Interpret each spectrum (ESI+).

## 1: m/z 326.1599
**++++ [above 70% of base peak]** 149.060 [C9H9O2+ loss of C7H15NO4]
**++ [10-30%]** 99.044 [C5H7O2+]; 143.070 [C7H11O3+ loss of C9H13NO3]; 150.063
**+ [below 10%]** 67.055 [C5H7+]; 71.049 [C4H7O+]; 81.070; 83.049; 83.086; 91.054; 91.888; 93.070 [C7H9+]; 95.049 [C6H7O+]; 95.085 [C7H11+]; 97.065 [C6H9O+]; 105.034 [C7H5O+]; 107.086 [C8H11+]; 109.101 [C8H13+]; 111.080 [C7H11O+]; 119.086 [C9H11+]; 121.101; 123.080 [C8H11O+]; 125.096; 133.101; 135.021; 137.097 [C9H13O+ loss of C7H11NO5]; 144.074; 151.076; 153.091 [C9H13O2+ loss of C7H11NO4]; 183.102; 193.123 [C12H17O2+ loss of C4H7NO4]; 195.102 [C11H15O3+ loss of C5H9NO3]; 275.164; 291.196; 309.207; 318.662
ID: Likely formula C16H20O6 ([M+NH4]+, ion C16H24NO6+). Retention time: 4.1 min.
Chance of each structure for C16H20O6 [M+NH4]+: 0.20 CC(=O)CCC(=O)OCCOCCOC(=O)c1ccccc1 (in silico) | 0.80 none of these

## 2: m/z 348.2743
**++++ [above 70% of base peak]** 113.060 [C6H9O2+]; 277.216 [C18H29O2+ loss of H9NO3]
**++ [10-30%]** 97.101 [C7H13+]; 121.101 [C9H13+]; 125.096 [C8H13O+]; 135.117 [C10H15+]; 189.112 [C9H17O4+ loss of C9H21NO]; 278.219; 295.227 [C18H31O3+ loss of 2 H2O + NH3]
**+ [below 10%]** 55.055; 67.054 [C5H7+]; 69.034; 79.054; 81.070 [C6H9+]; 83.086 [C6H11+]; 93.070 [C7H9+]; 95.086 [C7H11+]; 107.086 [C8H11+]; 109.101 [C8H13+]; 114.063; 122.105; 133.101; 137.096; 143.107; 147.117; 149.060 [C9H9O2+ loss of C9H29NO3]; 149.133 [C11H17+ loss of C7H21NO5]; 159.117; 163.112; 165.055; 171.102 [C9H15O3+ loss of C9H23NO2]; 181.123; 241.195; 259.206 [C18H27O+ loss of H11NO4]; 296.230; 313.237
ID: Likely formula C18H34O5 ([M+NH4]+, ion C18H38NO5+). Retention time: 4.4 min.

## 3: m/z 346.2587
**++++ [above 70% of base peak]** 293.211 [C18H29O3+ loss of 2 H2O + NH3]
**+++ [30-70%]** 275.201 [C18H27O2+ loss of H9NO3]; 311.222 [C18H31O4+ loss of H2O + NH3]
**++ [10-30%]** 81.070 [C6H9+]; 95.085 [C7H11+]; 109.101 [C8H13+]; 121.101 [C9H13+]; 257.190 [C18H25O+ loss of H11NO4]; 265.216 [C17H29O2+ loss of CH7NO3]; 276.204; 294.214
**+ [below 10%]** 67.055 [C5H7+]; 79.054 [C6H7+]; 83.086 [C6H11+]; 91.054 [C7H7+]; 93.070 [C7H9+]; 97.065; 97.101 [C7H13+]; 107.086 [C8H11+]; 119.086 [C9H11+]; 131.086 [C10H11+]; 133.101 [C10H13+]; 135.117 [C10H15+]; 139.112; 145.102 [C11H13+]; 147.117 [C11H15+ loss of C7H21NO5]; 149.096; 153.091; 155.107; 159.117 [C12H15+ loss of C6H21NO5]; 163.112 [C11H15O+ loss of C7H21NO4]; 167.107; 173.118; 173.133 [C13H17+ loss of C5H19NO5]; 247.205 [C17H27O+ loss of CH9NO4]; 312.225
ID: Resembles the [M+NH4]+ spectrum of alprostadil (CCCCCC(O)C=CC1C(O)CC(=O)C1CCCCCCC(=O)O, m/z 372.2744); the precursor differs by -C2H2. That gives C18H32O5 ([M+NH4]+). The formula is firmer than the structure. Retention time: 4.5 min.

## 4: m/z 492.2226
**++++ [above 70% of base peak]** 149.060 [C9H9O2+]
**+++ [30-70%]** 59.050 [C3H7O+]; 105.033 [C7H5O+]; 163.075 [C10H11O2+]
**++ [10-30%]** 117.091 [C6H13O2+]; 149.023 [C8H5O3+]; 193.086 [C11H13O3+]
**+ [below 10%]** 73.987; 89.060 [C4H9O2+]; 105.070 [C8H9+]; 149.018; 150.063; 190.798; 192.221; 333.284; 435.247; 442.664; 447.179; 466.653; 478.067
ID: Likely formula C25H30O9 ([M+NH4]+, ion C25H34NO9+). Retention time: 4.7 min.

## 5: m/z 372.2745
**++++ [above 70% of base peak]** 85.028 [C4H5O2+]
**++ [10-30%]** 301.215 [C20H29O2+ loss of H9NO3]; 319.227 [C20H31O3+ loss of 2 H2O + NH3]; 337.237 [C20H33O4+ loss of H2O + NH3]
**+ [below 10%]** 60.081 [C3H10N+]; 67.055 [C5H7+]; 69.070; 79.054; 81.070 [C6H9+]; 83.086; 86.032; 93.070 [C7H9+]; 95.085 [C7H11+]; 97.101; 107.086 [C8H11+]; 109.101 [C8H13+]; 121.101 [C9H13+]; 123.081; 123.117 [C9H15+]; 133.101; 135.117 [C10H15+]; 147.117; 149.133; 159.117 [C12H15+]; 163.112 [C11H15O+]; 177.055; 191.142; 195.139 [C12H19O2+ loss of C8H19NO3]; 283.205; 291.232 [C19H31O2+ loss of CH7NO3]; 302.219; 313.239; 320.230; 338.241; 357.279; 361.859
ID: Level 3: CAR 13:1;O | C20H37NO5 | [M+H]+. Retention time: 4.9 min.

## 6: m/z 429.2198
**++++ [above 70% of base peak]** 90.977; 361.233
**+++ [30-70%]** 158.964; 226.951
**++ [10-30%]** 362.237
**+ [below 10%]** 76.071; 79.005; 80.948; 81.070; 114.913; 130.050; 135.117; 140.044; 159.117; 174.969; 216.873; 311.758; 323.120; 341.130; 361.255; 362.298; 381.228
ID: No annotation. Retention time: 5.1 min.

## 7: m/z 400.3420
**++++ [above 70% of base peak]** 85.028 [C4H5O2+]
**++ [10-30%]** 128.954; 400.342 [precursor]
**+ [below 10%]** 57.070 [C4H9+]; 60.081 [C3H10N+]; 63.897; 71.086 [C5H11+]; 77.905; 82.945; 125.934; 203.969; 341.268; 344.661
ID: CAR 16:0, C23H45NO4, [M+H]+; acylcarnitine by its class-specific fragments. Retention time: 5.4 min.

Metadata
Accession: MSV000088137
